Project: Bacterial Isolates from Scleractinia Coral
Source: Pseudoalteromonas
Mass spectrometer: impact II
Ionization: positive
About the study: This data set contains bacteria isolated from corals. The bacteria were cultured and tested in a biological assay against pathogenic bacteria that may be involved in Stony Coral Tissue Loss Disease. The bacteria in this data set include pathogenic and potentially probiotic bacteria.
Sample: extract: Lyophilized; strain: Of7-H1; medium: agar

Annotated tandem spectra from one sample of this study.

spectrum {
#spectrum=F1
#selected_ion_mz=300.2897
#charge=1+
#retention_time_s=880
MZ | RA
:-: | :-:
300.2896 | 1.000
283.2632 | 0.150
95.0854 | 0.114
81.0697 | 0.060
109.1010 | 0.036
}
Ion formula C18H38NO2+; adduct and structure open. (p = 1.00).
Peak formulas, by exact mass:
- m/z 81.0697 C6H9+
- m/z 95.0854 C7H11+
- m/z 109.1010 C8H13+ loss of C10H25NO2
- m/z 283.2632 C18H35O2+ loss of NH3
- m/z 300.2896 C18H38NO2+ (precursor)

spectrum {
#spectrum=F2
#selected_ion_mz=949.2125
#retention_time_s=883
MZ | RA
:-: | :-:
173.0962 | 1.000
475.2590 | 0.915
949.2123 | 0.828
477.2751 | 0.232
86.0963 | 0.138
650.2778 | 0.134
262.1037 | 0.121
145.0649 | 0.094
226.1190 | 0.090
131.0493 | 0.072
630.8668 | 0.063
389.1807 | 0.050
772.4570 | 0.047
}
No annotation.

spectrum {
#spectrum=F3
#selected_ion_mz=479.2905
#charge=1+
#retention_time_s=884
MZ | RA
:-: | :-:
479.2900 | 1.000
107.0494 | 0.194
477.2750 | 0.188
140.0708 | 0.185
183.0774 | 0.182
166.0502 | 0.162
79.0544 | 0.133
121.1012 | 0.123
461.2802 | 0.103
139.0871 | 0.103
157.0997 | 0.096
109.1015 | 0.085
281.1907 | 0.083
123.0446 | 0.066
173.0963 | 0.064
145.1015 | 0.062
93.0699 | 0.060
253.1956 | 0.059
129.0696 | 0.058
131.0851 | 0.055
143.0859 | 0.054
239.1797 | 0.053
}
Likely formula C29H38N2O4 ([M+H]+, ion C29H39N2O4+). (p = 0.94).
Chance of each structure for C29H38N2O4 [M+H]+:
- Ikarugamycin, CCC1C(C)CC2C1C=CC1C3CC=CC(=O)NCCCC4NC(=O)C(=C(O)C=CC3CC12)C4=O 0.46
- pactamide C, CCC1CC2CC3C=CC=CC(=O)NCCCC4NC(=O)C(=C4O)C(=O)C=CC=CCC3C2C1C 0.09
- other 0.45
Peak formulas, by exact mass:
- m/z 79.0544 C6H7+
- m/z 93.0699 C7H9+
- m/z 107.0494 C7H7O+
- m/z 109.1015 C8H13+
- m/z 121.1012 C9H13+
- m/z 123.0446 C7H7O2+
- m/z 129.0696 C10H9+
- m/z 131.0851 C10H11+
- m/z 139.0871 C7H11N2O+
- m/z 140.0708 C7H10NO2+
- m/z 143.0859 C11H11+
- m/z 145.1015 C11H13+
- m/z 166.0502 C8H8NO3+
- m/z 173.0963 C12H13O+
- m/z 183.0774 C8H11N2O3+
- m/z 239.1797 C18H23+
- m/z 253.1956 C19H25+
- m/z 281.1907 C20H25O+ loss of C9H14N2O3
- m/z 461.2802 C29H37N2O3+ loss of H2O
- m/z 479.2900 C29H39N2O4+ (precursor)

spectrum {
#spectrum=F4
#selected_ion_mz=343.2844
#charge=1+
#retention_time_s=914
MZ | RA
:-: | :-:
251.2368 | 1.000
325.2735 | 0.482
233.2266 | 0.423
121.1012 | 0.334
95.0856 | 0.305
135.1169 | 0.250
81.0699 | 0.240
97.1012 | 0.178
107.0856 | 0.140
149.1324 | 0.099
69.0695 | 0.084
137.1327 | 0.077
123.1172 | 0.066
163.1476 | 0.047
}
Lipid MG 17:1 (C20H38O4, [M+H]+); chains and positions are not fixed. (p = 0.95).
Peak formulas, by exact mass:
- m/z 69.0695 C5H9+
- m/z 81.0699 C6H9+
- m/z 95.0856 C7H11+
- m/z 97.1012 C7H13+
- m/z 107.0856 C8H11+
- m/z 121.1012 C9H13+
- m/z 123.1172 C9H15+
- m/z 135.1169 C10H15+
- m/z 137.1327 C10H17+
- m/z 149.1324 C11H17+ loss of C9H22O4
- m/z 163.1476 C12H19+ loss of C8H20O4
- m/z 233.2266 C17H29+ loss of C3H10O4
- m/z 251.2368 C17H31O+ loss of C3H8O3
- m/z 325.2735 C20H37O3+ loss of H2O

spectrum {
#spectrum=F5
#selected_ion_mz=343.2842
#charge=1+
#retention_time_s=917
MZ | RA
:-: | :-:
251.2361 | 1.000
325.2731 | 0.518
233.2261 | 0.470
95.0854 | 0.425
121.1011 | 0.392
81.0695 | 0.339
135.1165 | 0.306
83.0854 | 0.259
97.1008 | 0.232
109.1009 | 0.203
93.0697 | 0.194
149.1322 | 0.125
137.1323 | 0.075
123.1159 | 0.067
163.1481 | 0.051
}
Lipid MG 17:1 (C20H38O4, [M+H]+); chains and positions are not fixed. (p = 0.96).
Peak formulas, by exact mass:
- m/z 81.0695 C6H9+
- m/z 83.0854 C6H11+
- m/z 93.0697 C7H9+
- m/z 95.0854 C7H11+
- m/z 97.1008 C7H13+
- m/z 109.1009 C8H13+
- m/z 121.1011 C9H13+
- m/z 123.1159 C9H15+
- m/z 135.1165 C10H15+
- m/z 137.1323 C10H17+
- m/z 149.1322 C11H17+ loss of C9H22O4
- m/z 163.1481 C12H19+ loss of C8H20O4
- m/z 233.2261 C17H29+ loss of C3H10O4
- m/z 251.2361 C17H31O+ loss of C3H8O3
- m/z 325.2731 C20H37O3+ loss of H2O

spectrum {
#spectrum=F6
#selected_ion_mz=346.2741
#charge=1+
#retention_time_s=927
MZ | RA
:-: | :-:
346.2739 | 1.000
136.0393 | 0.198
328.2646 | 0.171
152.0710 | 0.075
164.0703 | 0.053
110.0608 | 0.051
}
Likely formula C22H35NO2 ([M+H]+, ion C22H36NO2+). (p = 0.88).
Peak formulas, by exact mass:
- m/z 110.0608 C6H8NO+
- m/z 136.0393 C7H6NO2+
- m/z 152.0710 C8H10NO2+ loss of C14H26
- m/z 164.0703 C9H10NO2+ loss of C13H26
- m/z 328.2646 C22H34NO+ loss of H2O
- m/z 346.2739 C22H36NO2+ (precursor)

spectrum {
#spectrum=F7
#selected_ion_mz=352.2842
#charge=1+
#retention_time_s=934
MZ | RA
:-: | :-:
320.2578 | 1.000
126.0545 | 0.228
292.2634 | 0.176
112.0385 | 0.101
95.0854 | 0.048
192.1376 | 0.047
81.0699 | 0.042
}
Likely formula C21H37NO3 ([M+H]+, ion C21H38NO3+). (p = 0.92).
Peak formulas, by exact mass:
- m/z 81.0699 C6H9+
- m/z 95.0854 C7H11+
- m/z 112.0385 C5H6NO2+
- m/z 126.0545 C6H8NO2+
- m/z 192.1376 C12H18NO+ loss of C9H20O2
- m/z 292.2634 C19H34NO+ loss of C2H4O2
- m/z 320.2578 C20H34NO2+ loss of CH4O

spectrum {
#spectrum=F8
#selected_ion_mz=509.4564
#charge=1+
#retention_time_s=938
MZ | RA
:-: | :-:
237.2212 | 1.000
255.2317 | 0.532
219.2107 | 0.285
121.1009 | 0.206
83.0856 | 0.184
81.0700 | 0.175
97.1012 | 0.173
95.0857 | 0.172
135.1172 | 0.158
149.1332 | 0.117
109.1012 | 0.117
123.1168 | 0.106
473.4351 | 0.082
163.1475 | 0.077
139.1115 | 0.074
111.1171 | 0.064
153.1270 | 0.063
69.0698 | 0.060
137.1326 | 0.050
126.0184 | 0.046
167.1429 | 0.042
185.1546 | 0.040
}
Ion formula C32H61O4+; adduct and structure open. (p = 0.99).
Peak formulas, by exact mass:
- m/z 69.0698 C5H9+
- m/z 81.0700 C6H9+
- m/z 83.0856 C6H11+
- m/z 95.0857 C7H11+
- m/z 97.1012 C7H13+
- m/z 109.1012 C8H13+
- m/z 111.1171 C8H15+
- m/z 121.1009 C9H13+
- m/z 123.1168 C9H15+
- m/z 135.1172 C10H15+
- m/z 137.1326 C10H17+
- m/z 139.1115 C9H15O+
- m/z 149.1332 C11H17+
- m/z 153.1270 C10H17O+
- m/z 163.1475 C12H19+
- m/z 167.1429 C11H19O+
- m/z 185.1546 C11H21O2+
- m/z 219.2107 C16H27+
- m/z 237.2212 C16H29O+
- m/z 255.2317 C16H31O2+
- m/z 473.4351 C32H57O2+ loss of 2 H2O

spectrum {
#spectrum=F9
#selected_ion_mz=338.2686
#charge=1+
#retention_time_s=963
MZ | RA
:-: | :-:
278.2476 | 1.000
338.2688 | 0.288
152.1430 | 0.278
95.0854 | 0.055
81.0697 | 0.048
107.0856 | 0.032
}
Ion formula C20H36NO3+; adduct and structure open. (p = 0.99).
Peak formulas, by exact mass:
- m/z 81.0697 C6H9+
- m/z 95.0854 C7H11+
- m/z 152.1430 C10H18N+ loss of C10H18O3
- m/z 278.2476 C18H32NO+ loss of C2H4O2
- m/z 338.2688 C20H36NO3+ (precursor)

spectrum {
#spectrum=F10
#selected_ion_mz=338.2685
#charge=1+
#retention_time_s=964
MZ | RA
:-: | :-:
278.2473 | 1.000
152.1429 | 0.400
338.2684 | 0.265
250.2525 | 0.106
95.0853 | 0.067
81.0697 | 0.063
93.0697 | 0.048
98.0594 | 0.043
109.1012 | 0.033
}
Ion formula C20H36NO3+; adduct and structure open. (p = 0.99).
Peak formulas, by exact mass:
- m/z 81.0697 C6H9+
- m/z 93.0697 C7H9+
- m/z 95.0853 C7H11+
- m/z 98.0594 C5H8NO+
- m/z 152.1429 C10H18N+ loss of C10H18O3
- m/z 250.2525 C17H32N+ loss of C3H4O3
- m/z 278.2473 C18H32NO+ loss of C2H4O2
- m/z 338.2684 C20H36NO3+ (precursor)

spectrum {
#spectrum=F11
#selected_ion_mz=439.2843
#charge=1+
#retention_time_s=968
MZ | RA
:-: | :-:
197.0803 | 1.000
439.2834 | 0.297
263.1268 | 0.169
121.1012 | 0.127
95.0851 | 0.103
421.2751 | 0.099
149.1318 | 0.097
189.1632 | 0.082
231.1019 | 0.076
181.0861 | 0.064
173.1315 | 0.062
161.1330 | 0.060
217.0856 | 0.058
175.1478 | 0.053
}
Level 4: C28H39O4+.
Peak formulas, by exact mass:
- m/z 95.0851 C7H11+
- m/z 121.1012 C9H13+
- m/z 149.1318 C11H17+
- m/z 161.1330 C12H17+
- m/z 173.1315 C13H17+
- m/z 175.1478 C13H19+
- m/z 181.0861 C10H13O3+
- m/z 189.1632 C14H21+
- m/z 197.0803 C10H13O4+
- m/z 217.0856 C13H13O3+
- m/z 231.1019 C14H15O3+
- m/z 263.1268 C15H19O4+ loss of C13H20
- m/z 421.2751 C28H37O3+ loss of H2O
- m/z 439.2834 C28H39O4+ (precursor)

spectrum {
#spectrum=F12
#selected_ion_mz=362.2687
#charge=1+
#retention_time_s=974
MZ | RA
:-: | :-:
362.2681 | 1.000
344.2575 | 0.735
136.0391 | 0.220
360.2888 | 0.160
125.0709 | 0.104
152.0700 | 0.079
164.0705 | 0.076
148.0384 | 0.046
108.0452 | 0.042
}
Ion formula C22H36NO3+; adduct and structure open. (p = 0.99).
Peak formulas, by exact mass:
- m/z 108.0452 C6H6NO+
- m/z 136.0391 C7H6NO2+
- m/z 148.0384 C8H6NO2+
- m/z 152.0700 C8H10NO2+
- m/z 164.0705 C9H10NO2+ loss of C13H26O
- m/z 344.2575 C22H34NO2+ loss of H2O
- m/z 362.2681 C22H36NO3+ (precursor)
